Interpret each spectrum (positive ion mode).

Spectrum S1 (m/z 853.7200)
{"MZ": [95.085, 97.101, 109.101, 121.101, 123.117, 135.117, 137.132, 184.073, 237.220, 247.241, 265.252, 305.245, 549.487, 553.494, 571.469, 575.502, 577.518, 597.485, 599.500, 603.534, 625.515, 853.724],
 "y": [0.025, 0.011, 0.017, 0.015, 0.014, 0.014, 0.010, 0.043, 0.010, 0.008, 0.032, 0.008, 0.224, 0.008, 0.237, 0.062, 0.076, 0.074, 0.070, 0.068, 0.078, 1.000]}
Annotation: Best ion formula, uncertain: C53H98NaO6+. RT = 67.4 min.
Peak assignments: 95.085 = C7H11+; 97.101 = C7H13+; 109.101 = C8H13+; 121.101 = C9H13+; 123.117 = C9H15+; 135.117 = C10H15+; 137.132 = C10H17+; 184.073 = C9H12O4+•; 237.220 = C16H29O+; 265.252 = C18H33O+; 597.485 = C37H66NaO4+; 625.515 = C39H70NaO4+; 853.724 = C53H98NaO6+ (precursor)

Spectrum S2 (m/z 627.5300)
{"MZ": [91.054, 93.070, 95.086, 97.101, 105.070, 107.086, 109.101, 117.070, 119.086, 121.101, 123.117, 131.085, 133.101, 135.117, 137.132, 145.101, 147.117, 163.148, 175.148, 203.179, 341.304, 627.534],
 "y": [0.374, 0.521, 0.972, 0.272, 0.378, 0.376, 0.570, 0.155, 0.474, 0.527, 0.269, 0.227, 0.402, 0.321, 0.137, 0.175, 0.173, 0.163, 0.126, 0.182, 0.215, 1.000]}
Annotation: Likely formula C41H72O5 ([M+H-H2O]+, ion C41H71O4+). Class: Glycerolipids. RT = 25.7 min.
Peak assignments: 91.054 = C7H7+; 93.070 = C7H9+; 95.086 = C7H11+; 97.101 = C7H13+; 105.070 = C8H9+; 107.086 = C8H11+; 109.101 = C8H13+; 117.070 = C9H9+; 119.086 = C9H11+; 121.101 = C9H13+; 123.117 = C9H15+; 131.085 = C10H11+; 133.101 = C10H13+; 135.117 = C10H15+; 137.132 = C10H17+; 145.101 = C11H13+; 147.117 = C11H15+; 163.148 = C12H19+; 175.148 = C13H19+; 203.179 = C15H23+; 341.304 = C21H41O3+; 627.534 = C41H71O4+ (precursor)

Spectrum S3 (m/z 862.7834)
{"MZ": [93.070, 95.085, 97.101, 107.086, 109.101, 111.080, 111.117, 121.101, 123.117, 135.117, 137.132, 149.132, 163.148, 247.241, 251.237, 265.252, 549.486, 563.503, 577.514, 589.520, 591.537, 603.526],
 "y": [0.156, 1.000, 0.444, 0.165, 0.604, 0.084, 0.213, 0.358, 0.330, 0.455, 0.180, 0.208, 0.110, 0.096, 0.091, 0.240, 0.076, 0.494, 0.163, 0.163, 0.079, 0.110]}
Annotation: Lipid: TG 51:2 (C54H100O6, [M+NH4]+). RT = 68.0 min.
Peak assignments: 93.070 = C7H9+; 95.085 = C7H11+; 97.101 = C7H13+; 107.086 = C8H11+; 109.101 = C8H13+; 111.080 = C7H11O+; 111.117 = C8H15+; 121.101 = C9H13+; 123.117 = C9H15+; 135.117 = C10H15+; 137.132 = C10H17+; 149.132 = C11H17+; 163.148 = C12H19+; 247.241 = C18H31+; 251.237 = C17H31O+; 265.252 = C18H33O+; 549.486 = C35H65O4+; 563.503 = C36H67O4+; 589.520 = C38H69O4+

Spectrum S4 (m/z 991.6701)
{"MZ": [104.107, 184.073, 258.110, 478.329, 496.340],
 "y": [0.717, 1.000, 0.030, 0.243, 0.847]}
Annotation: Ion formula C48H101N2O14P2+; adduct and structure open. Class: Glycerophospholipids. RT = 17.7 min.
Peak assignments: 104.107 = C5H14NO+; 184.073 = C5H15NO4P+

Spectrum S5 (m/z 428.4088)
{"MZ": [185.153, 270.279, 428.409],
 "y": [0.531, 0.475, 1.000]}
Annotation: Ion formula C26H54NO3+; adduct and structure open. RT = 33.7 min.
Peak assignments: 185.153 = C11H21O2+; 270.279 = C17H36NO+; 428.409 = C26H54NO3+ (precursor)

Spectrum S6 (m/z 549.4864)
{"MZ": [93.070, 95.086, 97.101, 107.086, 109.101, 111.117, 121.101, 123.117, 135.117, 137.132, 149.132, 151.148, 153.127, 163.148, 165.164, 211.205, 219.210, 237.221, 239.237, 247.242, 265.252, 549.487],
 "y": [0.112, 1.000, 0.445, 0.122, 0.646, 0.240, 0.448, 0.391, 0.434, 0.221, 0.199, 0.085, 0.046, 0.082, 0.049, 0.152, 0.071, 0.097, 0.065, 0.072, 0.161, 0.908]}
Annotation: Likely formula C35H66O5 ([M+H-H2O]+, ion C35H65O4+). Class: Glycerolipids. RT = 66.0 min.
Peak assignments: 93.070 = C7H9+; 95.086 = C7H11+; 97.101 = C7H13+; 107.086 = C8H11+; 109.101 = C8H13+; 111.117 = C8H15+; 121.101 = C9H13+; 123.117 = C9H15+; 135.117 = C10H15+; 137.132 = C10H17+; 149.132 = C11H17+; 151.148 = C11H19+; 153.127 = C10H17O+; 163.148 = C12H19+; 165.164 = C12H21+; 211.205 = C14H27O+; 219.210 = C16H27+; 237.221 = C16H29O+; 239.237 = C16H31O+; 247.242 = C18H31+; 265.252 = C18H33O+; 549.487 = C35H65O4+ (precursor)

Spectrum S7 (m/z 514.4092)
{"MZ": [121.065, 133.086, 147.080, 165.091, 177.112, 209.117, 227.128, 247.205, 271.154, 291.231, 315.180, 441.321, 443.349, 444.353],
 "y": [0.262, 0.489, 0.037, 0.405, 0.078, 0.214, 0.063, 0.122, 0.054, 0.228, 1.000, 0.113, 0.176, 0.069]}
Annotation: Likely formula C29H52O6 ([M+NH4]+, ion C29H56NO6+). RT = 20.9 min.
Peak assignments: 121.065 = C8H9O+; 165.091 = C10H13O2+; 209.117 = C12H17O3+; 227.128 = C12H19O4+; 247.205 = C17H27O+; 271.154 = C14H23O5+; 315.180 = C16H27O6+; 441.321 = C25H45O6+ (loss of C4H11N)

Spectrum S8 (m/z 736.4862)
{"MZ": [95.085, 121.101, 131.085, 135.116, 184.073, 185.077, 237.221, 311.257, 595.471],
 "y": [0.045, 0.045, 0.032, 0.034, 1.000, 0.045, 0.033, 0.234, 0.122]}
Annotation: Ion formula C41H71NO8P+; adduct and structure open. Class: Glycerophospholipids. RT = 32.2 min.
Peak assignments: 95.085 = C7H11+; 121.101 = C9H13+; 184.073 = C5H15NO4P+; 311.257 = C19H35O3+; 595.471 = C39H63O4+

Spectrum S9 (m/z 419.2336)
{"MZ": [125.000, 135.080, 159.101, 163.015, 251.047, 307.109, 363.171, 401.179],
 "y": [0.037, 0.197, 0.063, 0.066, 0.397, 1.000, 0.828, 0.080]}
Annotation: Ion formula C24H36O4P+; adduct and structure open. Possibly formed in the source. RT = 17.1 min.
Peak assignments: 135.080 = C9H11O+; 163.015 = C5H8O4P+; 251.047 = C12H12O4P+; 307.109 = C16H20O4P+; 363.171 = C20H28O4P+ (loss of C4H8)

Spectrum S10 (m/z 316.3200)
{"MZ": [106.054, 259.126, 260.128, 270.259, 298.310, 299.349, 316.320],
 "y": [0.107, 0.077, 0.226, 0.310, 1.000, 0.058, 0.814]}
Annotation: Ion formula C19H42NO2+; adduct and structure open. RT = 26.2 min.
Peak assignments: 298.310 = C19H40NO+ (loss of H2O); 316.320 = C19H42NO2+ (precursor)

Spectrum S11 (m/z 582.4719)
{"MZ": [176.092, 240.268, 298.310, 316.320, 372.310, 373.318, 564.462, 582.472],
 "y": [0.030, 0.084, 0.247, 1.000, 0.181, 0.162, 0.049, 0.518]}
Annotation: Formula only (level 4): C34H63NO6, [M+H]+. RT = 29.8 min.
Peak assignments: 240.268 = C16H34N+; 298.310 = C19H40NO+; 316.320 = C19H42NO2+; 372.310 = C21H42NO4+; 564.462 = C34H62NO5+ (loss of H2O); 582.472 = C34H64NO6+ (precursor)

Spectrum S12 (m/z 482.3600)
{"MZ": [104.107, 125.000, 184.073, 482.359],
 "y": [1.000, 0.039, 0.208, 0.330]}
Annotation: LPC O-16:0, C24H52NO6P, [M+H]+ (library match). Alternative with the same formula: PC O-16:0. RT = 19.4 min.
Peak assignments: 104.107 = C5H14NO+; 125.000 = C2H6O4P+; 184.073 = C5H15NO4P+; 482.359 = C24H53NO6P+ (precursor)

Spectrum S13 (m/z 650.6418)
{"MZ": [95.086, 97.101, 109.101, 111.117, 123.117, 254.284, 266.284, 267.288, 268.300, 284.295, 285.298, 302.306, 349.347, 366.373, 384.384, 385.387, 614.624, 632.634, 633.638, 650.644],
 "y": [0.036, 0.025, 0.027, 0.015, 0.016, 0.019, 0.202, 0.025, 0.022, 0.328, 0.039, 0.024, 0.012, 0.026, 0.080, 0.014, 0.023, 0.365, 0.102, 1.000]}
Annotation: Ion formula C42H84NO3+; adduct and structure open. Class: Sphingolipids. RT = 58.3 min.
Peak assignments: 95.086 = C7H11+; 97.101 = C7H13+; 109.101 = C8H13+; 111.117 = C8H15+; 123.117 = C9H15+; 254.284 = C17H36N+; 266.284 = C18H36N+; 268.300 = C18H38N+; 284.295 = C18H38NO+; 302.306 = C18H40NO2+; 366.373 = C24H48NO+; 384.384 = C24H50NO2+; 614.624 = C42H80NO+ (loss of 2 H2O); 632.634 = C42H82NO2+ (loss of H2O); 650.644 = C42H84NO3+ (precursor)

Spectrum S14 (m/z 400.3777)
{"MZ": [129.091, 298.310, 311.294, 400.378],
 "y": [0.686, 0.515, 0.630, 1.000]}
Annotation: Ion formula C24H50NO3+; adduct and structure open. RT = 30.3 min.
Peak assignments: 129.091 = C7H13O2+; 298.310 = C19H40NO+; 311.294 = C20H39O2+ (loss of C4H11NO); 400.378 = C24H50NO3+ (precursor)

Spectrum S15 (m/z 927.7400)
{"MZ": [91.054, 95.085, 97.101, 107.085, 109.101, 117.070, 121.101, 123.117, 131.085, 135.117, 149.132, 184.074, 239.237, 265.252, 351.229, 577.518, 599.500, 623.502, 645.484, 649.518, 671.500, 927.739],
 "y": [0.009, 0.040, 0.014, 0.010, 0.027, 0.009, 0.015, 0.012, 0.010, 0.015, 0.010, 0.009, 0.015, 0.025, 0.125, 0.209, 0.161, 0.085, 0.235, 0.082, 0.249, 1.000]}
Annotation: Best ion formula, uncertain: C59H100NaO6+. RT = 66.8 min.
Peak assignments: 95.085 = C7H11+; 97.101 = C7H13+; 109.101 = C8H13+; 121.101 = C9H13+; 123.117 = C9H15+; 131.085 = C10H11+; 135.117 = C10H15+; 149.132 = C11H17+; 239.237 = C16H31O+; 265.252 = C18H33O+; 351.229 = C22H32NaO2+; 671.500 = C43H68NaO4+; 927.739 = C59H100NaO6+ (precursor)

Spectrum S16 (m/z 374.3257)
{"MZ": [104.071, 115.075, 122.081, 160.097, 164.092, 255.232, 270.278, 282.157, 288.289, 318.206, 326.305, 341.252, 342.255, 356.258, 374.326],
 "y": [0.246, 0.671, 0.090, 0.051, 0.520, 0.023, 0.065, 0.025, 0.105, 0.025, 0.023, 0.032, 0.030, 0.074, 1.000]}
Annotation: Best ion formula, uncertain: C21H44NO4+. RT = 17.4 min.
Peak assignments: 104.071 = C4H10NO2+; 115.075 = C6H11O2+; 122.081 = C4H12NO3+; 160.097 = C7H14NO3+; 164.092 = C6H14NO4+; 270.278 = C17H36NO+; 288.289 = C17H38NO2+ (loss of C4H6O2); 374.326 = C21H44NO4+ (precursor)

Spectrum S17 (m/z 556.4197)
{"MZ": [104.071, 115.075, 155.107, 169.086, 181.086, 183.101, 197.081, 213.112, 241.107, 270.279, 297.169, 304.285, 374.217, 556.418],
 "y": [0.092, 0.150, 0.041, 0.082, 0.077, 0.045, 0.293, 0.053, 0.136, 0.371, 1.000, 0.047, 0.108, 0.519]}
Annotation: Best ion formula, uncertain: C31H58NO7+. RT = 22.0 min.
Peak assignments: 104.071 = C4H10NO2+; 115.075 = C6H11O2+; 155.107 = C9H15O2+; 169.086 = C9H13O3+; 181.086 = C10H13O3+; 183.101 = C10H15O3+; 197.081 = C10H13O4+; 213.112 = C11H17O4+; 241.107 = C12H17O5+; 270.279 = C17H36NO+; 297.169 = C16H25O5+; 304.285 = C17H38NO3+; 374.217 = C18H32NO7+; 556.418 = C31H58NO7+ (precursor)

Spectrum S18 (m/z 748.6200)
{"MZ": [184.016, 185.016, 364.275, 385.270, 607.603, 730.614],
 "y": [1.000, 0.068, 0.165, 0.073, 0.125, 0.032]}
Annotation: Likely formula C42H86NO7P ([M+H]+, ion C42H87NO7P+). Class: Glycerophospholipids. RT = 56.9 min.
Peak assignments: 184.016 = C7H7NO3P+; 385.270 = C18H42O6P+; 607.603 = C40H79O3+

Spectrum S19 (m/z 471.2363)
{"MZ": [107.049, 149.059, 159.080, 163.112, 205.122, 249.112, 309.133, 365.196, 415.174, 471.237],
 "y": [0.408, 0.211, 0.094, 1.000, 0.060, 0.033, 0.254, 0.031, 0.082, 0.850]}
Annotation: Ion formula C27H35O7+; adduct and structure open. RT = 19.4 min.
Peak assignments: 107.049 = C7H7O+; 149.059 = C9H9O2+; 159.080 = C11H11O+; 163.112 = C11H15O+; 205.122 = C13H17O2+; 309.133 = C16H21O6+; 415.174 = C23H27O7+ (loss of C4H8); 471.237 = C27H35O7+ (precursor)

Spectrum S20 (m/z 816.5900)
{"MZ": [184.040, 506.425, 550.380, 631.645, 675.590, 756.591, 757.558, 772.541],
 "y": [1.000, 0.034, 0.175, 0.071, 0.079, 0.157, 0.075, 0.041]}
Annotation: Not annotated. RT = 40.5 min

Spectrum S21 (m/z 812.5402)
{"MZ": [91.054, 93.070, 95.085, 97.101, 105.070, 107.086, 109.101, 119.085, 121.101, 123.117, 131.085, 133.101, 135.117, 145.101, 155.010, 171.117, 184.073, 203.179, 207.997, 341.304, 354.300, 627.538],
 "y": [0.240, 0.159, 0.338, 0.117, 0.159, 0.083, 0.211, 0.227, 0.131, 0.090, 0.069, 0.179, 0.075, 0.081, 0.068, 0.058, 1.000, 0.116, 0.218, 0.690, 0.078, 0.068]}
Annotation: [M+H]+ of PS 38:4, C44H78NO10P. RT = 26.9 min.
Peak assignments: 91.054 = C7H7+; 93.070 = C7H9+; 95.085 = C7H11+; 97.101 = C7H13+; 105.070 = C8H9+; 107.086 = C8H11+; 109.101 = C8H13+; 119.085 = C9H11+; 121.101 = C9H13+; 123.117 = C9H15+; 131.085 = C10H11+; 133.101 = C10H13+; 135.117 = C10H15+; 145.101 = C11H13+; 155.010 = C3H8O5P+; 171.117 = C13H15+; 184.073 = C5H15NO4P+; 203.179 = C15H23+; 341.304 = C21H41O3+; 354.300 = C21H40NO3+

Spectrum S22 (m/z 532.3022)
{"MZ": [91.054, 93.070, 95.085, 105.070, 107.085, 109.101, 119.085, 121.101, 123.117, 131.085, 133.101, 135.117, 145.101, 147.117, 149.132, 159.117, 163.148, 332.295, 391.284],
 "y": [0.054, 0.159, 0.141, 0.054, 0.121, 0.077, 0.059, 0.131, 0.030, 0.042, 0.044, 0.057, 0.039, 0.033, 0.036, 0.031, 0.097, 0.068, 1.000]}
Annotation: Ion formula C26H47NO8P+; adduct and structure open. Class: Glycerophospholipids. RT = 17.5 min.
Peak assignments: 91.054 = C7H7+; 93.070 = C7H9+; 95.085 = C7H11+; 105.070 = C8H9+; 107.085 = C8H11+; 109.101 = C8H13+; 119.085 = C9H11+; 121.101 = C9H13+; 131.085 = C10H11+; 133.101 = C10H13+; 135.117 = C10H15+; 163.148 = C12H19+; 332.295 = C22H38NO+; 391.284 = C24H39O4+

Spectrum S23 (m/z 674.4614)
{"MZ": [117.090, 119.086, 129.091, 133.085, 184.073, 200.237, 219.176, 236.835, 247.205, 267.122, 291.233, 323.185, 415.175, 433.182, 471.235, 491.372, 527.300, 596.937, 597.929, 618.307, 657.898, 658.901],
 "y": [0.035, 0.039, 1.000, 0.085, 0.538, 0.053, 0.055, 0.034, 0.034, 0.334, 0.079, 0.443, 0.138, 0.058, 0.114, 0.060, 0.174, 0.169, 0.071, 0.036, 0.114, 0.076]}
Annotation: Unassigned. RT = 19.3 min

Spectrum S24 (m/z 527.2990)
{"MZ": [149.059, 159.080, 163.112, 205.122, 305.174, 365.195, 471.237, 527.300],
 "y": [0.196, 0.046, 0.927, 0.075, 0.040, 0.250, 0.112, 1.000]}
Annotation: Best ion formula, uncertain: C31H43O7+. RT = 27.6 min.
Peak assignments: 149.059 = C9H9O2+; 159.080 = C11H11O+; 163.112 = C11H15O+; 205.122 = C13H17O2+; 305.174 = C18H25O4+; 365.195 = C20H29O6+; 471.237 = C27H35O7+ (loss of C4H8); 527.300 = C31H43O7+ (precursor)

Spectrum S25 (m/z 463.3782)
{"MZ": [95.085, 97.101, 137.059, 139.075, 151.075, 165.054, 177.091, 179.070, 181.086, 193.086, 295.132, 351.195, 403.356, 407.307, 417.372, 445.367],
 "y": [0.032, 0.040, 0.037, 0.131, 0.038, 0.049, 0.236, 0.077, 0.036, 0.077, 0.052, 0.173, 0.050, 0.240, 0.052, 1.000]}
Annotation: Likely formula C29H50O4 ([M+H]+, ion C29H51O4+). RT = 31.2 min.
Peak assignments: 139.075 = C8H11O2+; 165.054 = C9H9O3+; 177.091 = C11H13O2+; 179.070 = C10H11O3+; 193.086 = C11H13O3+; 403.356 = C27H47O2+ (loss of C2H4O2); 417.372 = C28H49O2+ (loss of CH2O2); 445.367 = C29H49O3+ (loss of H2O)
Chance of each structure for C29H50O4 [M+H]+: CC1=C(C)C(=O)C2(CCC(C)(O)CCCC(C)CCCC(C)CCCC(C)C)OC2(C)C1=O: 12%; Alpha-Tocospiro A, CC(=O)C1(O)C(C)=C(C)C(=O)C12CCC(C)(CCCC(C)CCCC(C)CCCC(C)C)O2: 11%; CC1=C(CCC(C)(O)CCCC(C)CCCC(C)CCCC(C)C)C(=O)C2(C)OC2(C)C1=O: 11%; CC(=O)C12OC(C)(CCCC(C)CCCC(C)CCCC(C)C)CCC1(O)C(=O)C(C)=C2C: 5%; CC1=C2CCC(C)(CCCC(C)CCCC(C)CCCC(C)C)OC23OC3(C)C(C)(O)C1=O: 3%; not listed: 58%

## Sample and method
Species: Homo sapiens
Instrument: LTQ Orbitrap Velos
Preparation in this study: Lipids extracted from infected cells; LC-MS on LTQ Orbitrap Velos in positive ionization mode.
Dose: MOI 5
Method: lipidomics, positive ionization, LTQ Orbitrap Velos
Strain: 2B4
Time: 60 h post-infection
Treatment: mock infection
Material: cells
Dataset: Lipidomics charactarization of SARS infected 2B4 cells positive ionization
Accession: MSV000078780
